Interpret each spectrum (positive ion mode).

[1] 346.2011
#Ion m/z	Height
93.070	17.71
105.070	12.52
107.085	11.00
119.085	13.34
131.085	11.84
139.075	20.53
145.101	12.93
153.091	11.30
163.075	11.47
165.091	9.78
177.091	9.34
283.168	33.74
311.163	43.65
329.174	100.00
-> Ion C20H28NO4+, likely [M+NH4]+ of C20H24O4; structure open. tR 557 s.
Fragment ions: 329.174 C20H25O4+ loss of NH3 | 311.163 C20H23O3+ loss of H2O + NH3 | 283.168 C19H23O2+ loss of CH5NO2 | 177.091 C11H13O2+ | 165.091 C10H13O2+ | 163.075 C10H11O2+ | 153.091 C9H13O2+ | 139.075 C8H11O2+ | 131.085 C10H11+ | 119.085 C9H11+ | 107.085 C8H11+ | 105.070 C8H9+ | 93.070 C7H9+
Ranked candidates for C20H24O4 [M+NH4]+: CC1CCC2=C(C(=O)OC2)C2C=CC2C1(C)CCC1=CCOC1=O: 0.10 | Crocetin, CC(C=CC=C(C)C(=O)O)=CC=CC=C(C)C=CC=C(C)C(=O)O: 0.08 | something else: 0.82

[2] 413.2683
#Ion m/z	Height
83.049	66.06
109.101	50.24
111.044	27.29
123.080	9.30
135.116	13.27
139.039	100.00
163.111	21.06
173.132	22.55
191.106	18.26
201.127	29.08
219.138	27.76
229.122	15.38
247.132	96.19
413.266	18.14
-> Composition C26H37O4+; not identified further. Likely class: Prenol lipids. tR 634 s.
Fragment ions: 413.266 C26H37O4+ (precursor) | 247.132 C15H19O3+ | 229.122 C15H17O2+ | 219.138 C14H19O2+ | 201.127 C14H17O+ | 191.106 C12H15O2+ | 173.132 C13H17+ | 163.111 C11H15O+ | 139.039 C7H7O3+ | 135.116 C10H15+ | 123.080 C8H11O+ | 111.044 C6H7O2+ | 109.101 C8H13+ | 83.049 C5H7O+

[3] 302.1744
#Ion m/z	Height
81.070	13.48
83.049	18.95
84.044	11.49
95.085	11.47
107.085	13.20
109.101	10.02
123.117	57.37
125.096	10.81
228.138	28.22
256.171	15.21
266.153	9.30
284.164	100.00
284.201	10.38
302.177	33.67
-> Ion C18H24NO3+, likely [M+H]+ of C18H23NO3; structure open. tR 582 s.
Fragment ions: 302.177 C18H24NO3+ (precursor) | 284.164 C18H22NO2+ loss of H2O | 266.153 C18H20NO+ loss of 2 H2O | 228.138 C15H18NO+ loss of C3H6O2 | 125.096 C8H13O+ | 123.117 C9H15+ | 109.101 C8H13+ | 107.085 C8H11+ | 95.085 C7H11+ | 84.044 C4H6NO+ | 83.049 C5H7O+ | 81.070 C6H9+

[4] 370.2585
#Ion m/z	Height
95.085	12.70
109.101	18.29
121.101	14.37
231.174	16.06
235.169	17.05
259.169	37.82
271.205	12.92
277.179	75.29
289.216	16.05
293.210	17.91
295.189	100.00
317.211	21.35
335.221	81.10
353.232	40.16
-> Ion C20H36NO5+, likely [M+NH4]+ of C20H32O5; structure open. tR 589 s.
Fragment ions: 353.232 C20H33O5+ loss of NH3 | 335.221 C20H31O4+ loss of H2O + NH3 | 317.211 C20H29O3+ loss of 2 H2O + NH3 | 295.189 C17H27O4+ loss of C3H9NO | 293.210 C18H29O3+ loss of C2H7NO2 | 289.216 C19H29O2+ loss of CH7NO3 | 277.179 C17H25O3+ loss of C3H11NO2 | 271.205 C19H27O+ loss of CH9NO4 | 259.169 C17H23O2+ | 235.169 C15H23O2+ | 109.101 C8H13+ | 95.085 C7H11+

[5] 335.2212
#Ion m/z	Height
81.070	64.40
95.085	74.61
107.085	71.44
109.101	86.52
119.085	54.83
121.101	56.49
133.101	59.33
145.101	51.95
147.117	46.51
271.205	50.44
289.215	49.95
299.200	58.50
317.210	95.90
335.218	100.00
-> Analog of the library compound (CC1=C(CCC(C)CC(=O)O)C2(C)CCCC(C)(C)C2C(=O)C1); mass difference +13.9793, +O -H2. Formula C20H30O4, [M+H]+. The formula is firmer than the structure. Co-elutes with scan 4, which gives this ion as a fragment: possibly formed in the source. tR 592 s.
Fragment ions: 335.218 C20H31O4+ (precursor) | 317.210 C20H29O3+ loss of H2O | 299.200 C20H27O2+ loss of 2 H2O | 289.215 C19H29O2+ loss of CH2O2 | 271.205 C19H27O+ loss of CH2O2 + H2O | 147.117 C11H15+ | 119.085 C9H11+ | 109.101 C8H13+ | 107.085 C8H11+ | 95.085 C7H11+ | 81.070 C6H9+

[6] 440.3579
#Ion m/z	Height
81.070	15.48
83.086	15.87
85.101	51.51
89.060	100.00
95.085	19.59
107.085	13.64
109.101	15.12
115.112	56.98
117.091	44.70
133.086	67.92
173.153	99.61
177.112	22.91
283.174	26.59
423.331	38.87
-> Ion C22H50NO7+, likely [M+NH4]+ of C22H46O7; structure open. Likely class: Organooxygen compounds. tR 603 s.
Fragment ions: 423.331 C22H47O7+ loss of NH3 | 283.174 C12H27O7+ | 177.112 C8H17O4+ | 173.153 C10H21O2+ | 117.091 C6H13O2+ | 115.112 C7H15O+ | 109.101 C8H13+ | 107.085 C8H11+ | 95.085 C7H11+ | 89.060 C4H9O2+ | 85.101 C6H13+ | 83.086 C6H11+ | 81.070 C6H9+
Ranked candidates for C22H46O7 [M+NH4]+: CCCCOCC(C)OCC(C)OCC(C)OCC(C)OCC(C)OCC(C)O: 0.24 | CCCCOC(C)COC(C)COC(C)COC(C)COC(C)COC(C)CO: 0.07 | something else: 0.69

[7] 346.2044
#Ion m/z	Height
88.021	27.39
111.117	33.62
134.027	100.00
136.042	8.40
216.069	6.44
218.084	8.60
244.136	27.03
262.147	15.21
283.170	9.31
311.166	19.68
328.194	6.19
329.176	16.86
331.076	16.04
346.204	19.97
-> Ion C17H32NO4S+, likely [M+H]+ of C17H31NO4S; structure open. Likely class: Carboxylic acids and derivatives. tR 566 s.
Fragment ions: 346.204 C17H32NO4S+ (precursor) | 328.194 C17H30NO3S+ loss of H2O | 311.166 C17H27O3S+ loss of H2O + NH3 | 262.147 C12H24NO3S+ loss of C5H8O | 244.136 C12H22NO2S+ | 218.084 C9H16NO3S+ | 216.069 C9H14NO3S+ | 136.042 C4H10NO2S+ | 134.027 C4H8NO2S+ | 111.117 C8H15+ | 88.021 C3H6NS+

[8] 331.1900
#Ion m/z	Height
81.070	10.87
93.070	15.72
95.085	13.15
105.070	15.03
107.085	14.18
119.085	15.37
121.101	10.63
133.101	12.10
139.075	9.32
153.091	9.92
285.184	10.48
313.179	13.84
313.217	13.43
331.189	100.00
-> Composition C20H27O4+; not identified further. tR 580 s.
Fragment ions: 331.189 C20H27O4+ (precursor) | 313.179 C20H25O3+ loss of H2O | 285.184 C19H25O2+ loss of CH2O2 | 153.091 C9H13O2+ | 139.075 C8H11O2+ | 119.085 C9H11+ | 107.085 C8H11+ | 105.070 C8H9+ | 95.085 C7H11+ | 93.070 C7H9+ | 81.070 C6H9+

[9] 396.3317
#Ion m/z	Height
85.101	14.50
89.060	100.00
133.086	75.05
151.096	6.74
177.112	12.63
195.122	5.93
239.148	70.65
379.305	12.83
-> Ion C20H46NO6+, likely [M+NH4]+ of C20H42O6; structure open. Likely class: Organooxygen compounds. tR 618 s.
Fragment ions: 379.305 C20H43O6+ loss of NH3 | 239.148 C10H23O6+ | 195.122 C8H19O5+ | 177.112 C8H17O4+ | 151.096 C6H15O4+ | 89.060 C4H9O2+ | 85.101 C6H13+
Ranked candidates for C20H42O6 [M+NH4]+: 2-[2-[2-[2-(2-decoxyethoxy)ethoxy]ethoxy]ethoxy]ethanol, CCCCCCCCCCOCCOCCOCCOCCOCCO: 0.52 | CCCCC(C)CCCCOCCOCCOCCOCCOCCO: 0.06 | CCCCCCC(C)CCOCCOCCOCCOCCOCCO: 0.05 | CC(C)CCCCCCCOCCOCCOCCOCCOCCO: 0.04 | CCCCCC(C)CCCOCCOCCOCCOCCOCCO: 0.04 | something else: 0.29

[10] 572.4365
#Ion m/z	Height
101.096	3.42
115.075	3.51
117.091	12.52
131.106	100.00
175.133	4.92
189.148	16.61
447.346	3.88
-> Ion C28H62NO10+, likely [M+NH4]+ of C28H58O10; structure open. tR 581 s.
Fragment ions: 189.148 C10H21O3+ | 175.133 C9H19O3+ | 131.106 C7H15O2+ | 117.091 C6H13O2+
Ranked candidates for C28H58O10 [M+NH4]+: COCC(C)OCC(C)OCC(C)OCC(C)OCC(C)OCC(C)OCC(C)OCC(C)OCC(C)O: 0.24 | COC(C)COC(C)COC(C)COC(C)COC(C)COC(C)COC(C)COC(C)COC(C)CO: 0.09 | something else: 0.67

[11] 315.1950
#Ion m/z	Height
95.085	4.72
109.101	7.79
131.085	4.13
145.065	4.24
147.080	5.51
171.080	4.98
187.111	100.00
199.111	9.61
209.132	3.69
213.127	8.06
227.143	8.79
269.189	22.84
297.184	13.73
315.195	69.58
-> Tentative: 1,4a-dimethyl-9-oxo-7-propan-2-yl-3,4,10,10a-tetrahydro-2H-phenanthrene-1-carboxylic acid (C20H26O3, [M+H]+), CC(C)c1ccc2c(c1)C(=O)CC1C(C)(C(=O)O)CCCC21C, or a close isomer. Belongs to Lipids and lipid-like molecules > Prenol lipids. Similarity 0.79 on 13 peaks. tR 606 s.
Fragment ions: 315.195 C20H27O3+ (precursor) | 269.189 C19H25O+ loss of CH2O2 | 227.143 C16H19O+ loss of C4H8O2 | 213.127 C15H17O+ | 209.132 C16H17+ | 199.111 C14H15O+ | 187.111 C13H15O+ | 171.080 C12H11O+ | 147.080 C10H11O+ | 145.065 C10H9O+ | 131.085 C10H11+

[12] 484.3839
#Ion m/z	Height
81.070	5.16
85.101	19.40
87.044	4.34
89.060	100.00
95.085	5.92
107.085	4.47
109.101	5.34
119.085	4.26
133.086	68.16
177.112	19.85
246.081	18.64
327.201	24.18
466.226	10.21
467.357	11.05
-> Ion C24H54NO8+, likely [M+NH4]+ of C24H50O8; structure open. Likely class: Organooxygen compounds. tR 618 s.
Fragment ions: 467.357 C24H51O8+ loss of NH3 | 327.201 C14H31O8+ | 177.112 C8H17O4+ | 119.085 C9H11+ | 109.101 C8H13+ | 107.085 C8H11+ | 95.085 C7H11+ | 89.060 C4H9O2+ | 87.044 C4H7O2+ | 85.101 C6H13+ | 81.070 C6H9+
Ranked candidates for C24H50O8 [M+NH4]+: CCCCCCCCCCOCCOCCOCCOCCOCCOCCOCCO: 0.50 | something else: 0.50

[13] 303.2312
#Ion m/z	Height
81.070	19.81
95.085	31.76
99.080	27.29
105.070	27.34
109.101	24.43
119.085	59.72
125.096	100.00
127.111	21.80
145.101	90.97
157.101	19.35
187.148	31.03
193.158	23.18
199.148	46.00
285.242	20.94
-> Composition C20H31O2+; not identified further. tR 597 s.
Fragment ions: 199.148 C15H19+ | 193.158 C13H21O+ | 187.148 C14H19+ | 157.101 C12H13+ | 127.111 C8H15O+ | 125.096 C8H13O+ | 119.085 C9H11+ | 109.101 C8H13+ | 105.070 C8H9+ | 99.080 C6H11O+ | 95.085 C7H11+ | 81.070 C6H9+

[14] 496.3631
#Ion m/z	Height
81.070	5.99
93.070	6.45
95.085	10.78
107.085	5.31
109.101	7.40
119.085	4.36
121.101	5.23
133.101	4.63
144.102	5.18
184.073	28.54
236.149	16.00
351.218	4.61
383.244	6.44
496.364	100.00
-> [M+H]+ of LDGTS 18:3, C28H49NO6 (rule-based lipid annotation). tR 602 s.
Fragment ions: 496.364 C28H50NO6+ (precursor) | 236.149 C10H22NO5+ | 144.102 C7H14NO2+ | 119.085 C9H11+ | 109.101 C8H13+ | 107.085 C8H11+ | 95.085 C7H11+ | 93.070 C7H9+ | 81.070 C6H9+

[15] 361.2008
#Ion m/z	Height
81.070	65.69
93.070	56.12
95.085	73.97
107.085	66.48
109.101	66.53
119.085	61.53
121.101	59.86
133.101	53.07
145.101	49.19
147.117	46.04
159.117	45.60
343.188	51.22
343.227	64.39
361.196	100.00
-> Composition C21H29O5+; not identified further. tR 588 s.
Fragment ions: 361.196 C21H29O5+ (precursor) | 159.117 C12H15+ | 147.117 C11H15+ | 119.085 C9H11+ | 109.101 C8H13+ | 107.085 C8H11+ | 95.085 C7H11+ | 93.070 C7H9+ | 81.070 C6H9+

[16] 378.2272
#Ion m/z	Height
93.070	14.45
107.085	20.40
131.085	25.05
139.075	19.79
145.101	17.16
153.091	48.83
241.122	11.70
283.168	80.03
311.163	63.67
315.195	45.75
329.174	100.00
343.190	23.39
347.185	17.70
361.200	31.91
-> Ion C21H32NO5+, likely [M+NH4]+ of C21H28O5; structure open. tR 594 s.
Fragment ions: 361.200 C21H29O5+ loss of NH3 | 347.185 C20H27O5+ loss of CH5N | 343.190 C21H27O4+ loss of H2O + NH3 | 329.174 C20H25O4+ loss of CH7NO | 315.195 C20H27O3+ loss of CH5NO2 | 311.163 C20H23O3+ loss of CH9NO2 | 283.168 C19H23O2+ loss of C2H9NO3 | 153.091 C9H13O2+ | 139.075 C8H11O2+ | 131.085 C10H11+ | 107.085 C8H11+ | 93.070 C7H9+

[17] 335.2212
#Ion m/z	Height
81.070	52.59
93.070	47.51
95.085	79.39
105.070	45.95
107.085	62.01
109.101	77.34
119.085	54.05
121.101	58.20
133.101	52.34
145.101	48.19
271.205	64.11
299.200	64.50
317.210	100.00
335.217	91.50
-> Ion C20H31O4+; neutral C20H30O4, RDBE 6; structure open. tR 565 s.
Fragment ions: 335.217 C20H31O4+ (precursor) | 317.210 C20H29O3+ loss of H2O | 299.200 C20H27O2+ loss of 2 H2O | 271.205 C19H27O+ loss of CH2O2 + H2O | 119.085 C9H11+ | 109.101 C8H13+ | 107.085 C8H11+ | 105.070 C8H9+ | 95.085 C7H11+ | 93.070 C7H9+ | 81.070 C6H9+

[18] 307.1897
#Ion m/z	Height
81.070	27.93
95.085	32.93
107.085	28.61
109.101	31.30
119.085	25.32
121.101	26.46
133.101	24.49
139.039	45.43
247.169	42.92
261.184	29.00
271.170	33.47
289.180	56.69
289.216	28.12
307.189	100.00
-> Composition C18H27O4+; not identified further. tR 555 s.
Fragment ions: 307.189 C18H27O4+ (precursor) | 289.180 C18H25O3+ loss of H2O | 271.170 C18H23O2+ loss of 2 H2O | 261.184 C17H25O2+ loss of CH2O2 | 247.169 C16H23O2+ loss of C2H4O2 | 139.039 C7H7O3+ | 119.085 C9H11+ | 109.101 C8H13+ | 107.085 C8H11+ | 95.085 C7H11+ | 81.070 C6H9+

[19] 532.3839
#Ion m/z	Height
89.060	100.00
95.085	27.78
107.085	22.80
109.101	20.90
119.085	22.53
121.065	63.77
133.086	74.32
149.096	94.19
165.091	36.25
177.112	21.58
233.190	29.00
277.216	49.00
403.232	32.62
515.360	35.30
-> Ion C28H54NO8+, likely [M+NH4]+ of C28H50O8; structure open. tR 623 s.
Fragment ions: 403.232 C20H35O8+ | 277.216 C18H29O2+ | 233.190 C16H25O+ | 165.091 C10H13O2+ | 149.096 C10H13O+ | 121.065 C8H9O+ | 119.085 C9H11+ | 109.101 C8H13+ | 107.085 C8H11+ | 95.085 C7H11+
Ranked candidates for C28H50O8 [M+NH4]+: CC(C)(C)CC(C)(C)c1ccc(OCCOCCOCCOCCOCCOCCOCCO)cc1: 0.47 | CCCCCCCCc1ccccc1OCCOCCOCCOCCOCCOCCOCCO: 0.03 | something else: 0.50

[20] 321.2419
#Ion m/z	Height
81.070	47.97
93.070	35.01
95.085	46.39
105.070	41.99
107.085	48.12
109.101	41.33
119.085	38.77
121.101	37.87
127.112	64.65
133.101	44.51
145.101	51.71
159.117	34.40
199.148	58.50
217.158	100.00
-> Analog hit: FA 18:4 | [M+H]+ | delta +44.0262 | +C2H4O. Formula C20H32O3, [M+H]+. Treat the relationship as a lead only. tR 555 s.
Fragment ions: 217.158 C15H21O+ | 159.117 C12H15+ | 127.112 C8H15O+ | 119.085 C9H11+ | 109.101 C8H13+ | 107.085 C8H11+ | 105.070 C8H9+ | 95.085 C7H11+ | 93.070 C7H9+ | 81.070 C6H9+

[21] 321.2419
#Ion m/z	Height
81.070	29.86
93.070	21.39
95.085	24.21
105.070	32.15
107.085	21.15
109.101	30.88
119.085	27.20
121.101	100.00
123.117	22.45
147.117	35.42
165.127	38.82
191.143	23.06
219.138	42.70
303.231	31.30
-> Composition C20H33O3+; not identified further. tR 607 s.
Fragment ions: 303.231 C20H31O2+ loss of H2O | 219.138 C14H19O2+ | 191.143 C13H19O+ | 165.127 C11H17O+ | 147.117 C11H15+ | 123.117 C9H15+ | 119.085 C9H11+ | 109.101 C8H13+ | 107.085 C8H11+ | 105.070 C8H9+ | 95.085 C7H11+ | 93.070 C7H9+ | 81.070 C6H9+

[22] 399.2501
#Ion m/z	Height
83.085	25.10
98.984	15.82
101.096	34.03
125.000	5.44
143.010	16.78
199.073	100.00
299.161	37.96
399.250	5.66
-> Level 2: Tri(butoxyethyl)phosphate | C18H39O7P | [M+H]+ | CCCCOCCOP(=O)(OCCOCCCC)OCCOCCCC. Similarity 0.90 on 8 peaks. tR 624 s.
Fragment ions: 399.250 C18H40O7P+ (precursor) | 299.161 C12H28O6P+ (*OP(=O)(OCCOCCCC)OCCOCCCC) | 199.073 C6H16O5P+ | 143.010 C2H8O5P+ | 125.000 C2H6O4P+ | 101.096 C6H13O+ (*CCOCCCC) | 98.984 H4O4P+ | 83.085 C6H11+

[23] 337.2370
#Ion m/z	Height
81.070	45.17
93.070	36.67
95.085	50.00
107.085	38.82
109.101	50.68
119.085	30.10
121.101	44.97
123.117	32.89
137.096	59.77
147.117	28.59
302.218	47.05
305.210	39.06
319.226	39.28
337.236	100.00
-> Ion C20H33O4+, likely [M+H]+ of C20H32O4; structure open. tR 629 s.
Fragment ions: 337.236 C20H33O4+ (precursor) | 319.226 C20H31O3+ loss of H2O | 305.210 C19H29O3+ loss of CH4O | 147.117 C11H15+ | 137.096 C9H13O+ | 123.117 C9H15+ | 119.085 C9H11+ | 109.101 C8H13+ | 107.085 C8H11+ | 95.085 C7H11+ | 93.070 C7H9+ | 81.070 C6H9+

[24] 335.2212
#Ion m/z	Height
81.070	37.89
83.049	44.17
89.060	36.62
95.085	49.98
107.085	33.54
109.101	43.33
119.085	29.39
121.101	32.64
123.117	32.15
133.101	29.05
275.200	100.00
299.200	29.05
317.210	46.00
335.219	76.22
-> Ion C20H31O4+, likely [M+H]+ of C20H30O4; structure open. tR 607 s.
Fragment ions: 335.219 C20H31O4+ (precursor) | 317.210 C20H29O3+ loss of H2O | 299.200 C20H27O2+ loss of 2 H2O | 275.200 C18H27O2+ loss of C2H4O2 | 123.117 C9H15+ | 119.085 C9H11+ | 109.101 C8H13+ | 107.085 C8H11+ | 95.085 C7H11+ | 83.049 C5H7O+ | 81.070 C6H9+

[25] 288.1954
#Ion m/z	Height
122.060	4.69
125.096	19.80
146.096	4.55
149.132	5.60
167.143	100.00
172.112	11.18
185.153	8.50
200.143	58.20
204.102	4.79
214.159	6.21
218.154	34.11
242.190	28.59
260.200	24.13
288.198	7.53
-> Composition C18H26NO2+; not identified further. tR 591 s.
Fragment ions: 288.198 C18H26NO2+ (precursor) | 260.200 C17H26NO+ loss of CO | 242.190 C17H24N+ loss of CH2O2 | 218.154 C14H20NO+ loss of C4H6O | 214.159 C15H20N+ loss of C3H6O2 | 204.102 C12H14NO2+ loss of C6H12 | 200.143 C14H18N+ loss of C4H8O2 | 185.153 C11H21O2+ | 172.112 C12H14N+ | 167.143 C11H19O+ | 149.132 C11H17+ | 146.096 C10H12N+ | 125.096 C8H13O+ | 122.060 C7H8NO+

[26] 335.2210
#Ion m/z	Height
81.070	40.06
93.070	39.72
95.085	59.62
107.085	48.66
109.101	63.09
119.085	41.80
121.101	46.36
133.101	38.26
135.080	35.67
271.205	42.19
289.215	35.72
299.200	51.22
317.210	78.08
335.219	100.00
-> Composition C20H31O4+; not identified further. tR 572 s.
Fragment ions: 335.219 C20H31O4+ (precursor) | 317.210 C20H29O3+ loss of H2O | 299.200 C20H27O2+ loss of 2 H2O | 289.215 C19H29O2+ loss of CH2O2 | 271.205 C19H27O+ loss of CH2O2 + H2O | 135.080 C9H11O+ | 119.085 C9H11+ | 109.101 C8H13+ | 107.085 C8H11+ | 95.085 C7H11+ | 93.070 C7H9+ | 81.070 C6H9+

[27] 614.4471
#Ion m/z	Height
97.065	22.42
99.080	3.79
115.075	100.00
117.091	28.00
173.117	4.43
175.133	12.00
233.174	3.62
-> Ion C30H64NO11+, likely [M+NH4]+ of C30H60O11; structure open. tR 565 s.
Fragment ions: 175.133 C9H19O3+ | 173.117 C9H17O3+ | 117.091 C6H13O2+ | 115.075 C6H11O2+ | 97.065 C6H9O+
Ranked candidates for C30H60O11 [M+NH4]+: CC(O)COC(C)COC(C)COC(C)COC(C)COC(C)COC(C)COC(C)COC(C)COCC1CO1 (in silico): 0.14 | CC(CO)OCC(C)OCC(C)OCC(C)OCC(C)OCC(C)OCC(C)OCC(C)OCC(C)OCC1CO1 (in silico): 0.03 | something else: 0.83

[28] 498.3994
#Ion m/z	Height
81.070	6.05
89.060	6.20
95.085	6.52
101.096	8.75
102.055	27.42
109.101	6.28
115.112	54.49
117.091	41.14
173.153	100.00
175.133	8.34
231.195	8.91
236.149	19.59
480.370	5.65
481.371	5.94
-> Composition C25H56NO8+; not identified further. Likely class: Organooxygen compounds. tR 619 s.
Fragment ions: 481.371 C25H53O8+ loss of NH3 | 236.149 C10H22NO5+ | 231.195 C13H27O3+ | 175.133 C9H19O3+ | 173.153 C10H21O2+ | 117.091 C6H13O2+ | 115.112 C7H15O+ | 109.101 C8H13+ | 101.096 C6H13O+ | 95.085 C7H11+ | 89.060 C4H9O2+ | 81.070 C6H9+

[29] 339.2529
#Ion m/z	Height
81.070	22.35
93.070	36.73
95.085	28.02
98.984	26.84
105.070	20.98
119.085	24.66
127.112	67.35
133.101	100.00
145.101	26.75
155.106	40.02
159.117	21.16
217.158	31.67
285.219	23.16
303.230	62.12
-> Composition C20H35O4+; not identified further. tR 558 s.
Fragment ions: 303.230 C20H31O2+ loss of 2 H2O | 159.117 C12H15+ | 155.106 C9H15O2+ | 127.112 C8H15O+ | 119.085 C9H11+ | 105.070 C8H9+ | 95.085 C7H11+ | 93.070 C7H9+ | 81.070 C6H9+

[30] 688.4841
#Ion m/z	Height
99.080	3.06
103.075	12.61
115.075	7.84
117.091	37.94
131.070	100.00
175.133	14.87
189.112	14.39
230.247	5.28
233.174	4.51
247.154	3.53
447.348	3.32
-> Ion C33H70NO13+, likely [M+NH4]+ of C33H66O13; structure open. tR 568 s.
Fragment ions: 233.174 C12H25O4+ | 230.247 C14H32NO+ | 189.112 C9H17O4+ | 175.133 C9H19O3+ | 131.070 C6H11O3+ | 117.091 C6H13O2+ | 115.075 C6H11O2+ | 103.075 C5H11O2+
Ranked candidates for C33H66O13 [M+NH4]+: CC(O)COC(C)COC(C)COC(C)COC(C)COC(C)COC(C)COC(C)COC(C)COC(C)COC(C)C(=O)O (in silico): 0.12 | CC(O)COC(C)COC(C)COC(C)COC(C)COC(C)COC(C)COC(C)COC(C)COC(C)COCCC(=O)O: 0.06 | something else: 0.82

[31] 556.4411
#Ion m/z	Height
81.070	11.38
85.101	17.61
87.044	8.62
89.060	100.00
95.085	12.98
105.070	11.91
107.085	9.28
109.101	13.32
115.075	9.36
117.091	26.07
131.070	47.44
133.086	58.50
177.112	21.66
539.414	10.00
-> Ion C28H62NO9+, likely [M+NH4]+ of C28H58O9; structure open. tR 651 s.
Fragment ions: 539.414 C28H59O9+ loss of NH3 | 177.112 C8H17O4+ | 131.070 C6H11O3+ | 117.091 C6H13O2+ | 115.075 C6H11O2+ | 109.101 C8H13+ | 107.085 C8H11+ | 105.070 C8H9+ | 95.085 C7H11+ | 89.060 C4H9O2+ | 87.044 C4H7O2+ | 85.101 C6H13+ | 81.070 C6H9+
Ranked candidates for C28H58O9 [M+NH4]+: Octaethylene glycol monododecyl ether, CCCCCCCCCCCCOCCOCCOCCOCCOCCOCCOCCOCCO: 0.24 | something else: 0.76

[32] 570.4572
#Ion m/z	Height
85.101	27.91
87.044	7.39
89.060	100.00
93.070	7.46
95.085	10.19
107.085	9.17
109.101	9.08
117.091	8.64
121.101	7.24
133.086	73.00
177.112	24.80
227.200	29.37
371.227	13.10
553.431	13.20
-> Ion C29H64NO9+, likely [M+NH4]+ of C29H60O9; structure open. tR 649 s.
Fragment ions: 553.431 C29H61O9+ loss of NH3 | 371.227 C16H35O9+ | 227.200 C14H27O2+ | 177.112 C8H17O4+ | 117.091 C6H13O2+ | 109.101 C8H13+ | 107.085 C8H11+ | 95.085 C7H11+ | 93.070 C7H9+ | 89.060 C4H9O2+ | 87.044 C4H7O2+ | 85.101 C6H13+
Ranked candidates for C29H60O9 [M+NH4]+: CCCCCCCCCCCCCOCCOCCOCCOCCOCCOCCOCCOCCO: 0.30 | CC(C)CCCCCCCCCCOCCOCCOCCOCCOCCOCCOCCOCCO: 0.07 | something else: 0.63

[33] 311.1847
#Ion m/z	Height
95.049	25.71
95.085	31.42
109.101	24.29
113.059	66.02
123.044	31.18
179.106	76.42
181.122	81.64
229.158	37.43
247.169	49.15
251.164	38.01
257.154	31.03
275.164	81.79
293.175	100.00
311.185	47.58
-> Composition C17H27O5+; not identified further. tR 569 s.
Fragment ions: 311.185 C17H27O5+ (precursor) | 293.175 C17H25O4+ loss of H2O | 275.164 C17H23O3+ loss of 2 H2O | 257.154 C17H21O2+ loss of 3 H2O | 251.164 C15H23O3+ loss of C2H4O2 | 247.169 C16H23O2+ loss of CH2O2 + H2O | 229.158 C16H21O+ loss of CH6O4 | 181.122 C11H17O2+ | 179.106 C11H15O2+ | 123.044 C7H7O2+ | 113.059 C6H9O2+ | 109.101 C8H13+ | 95.085 C7H11+ | 95.049 C6H7O+
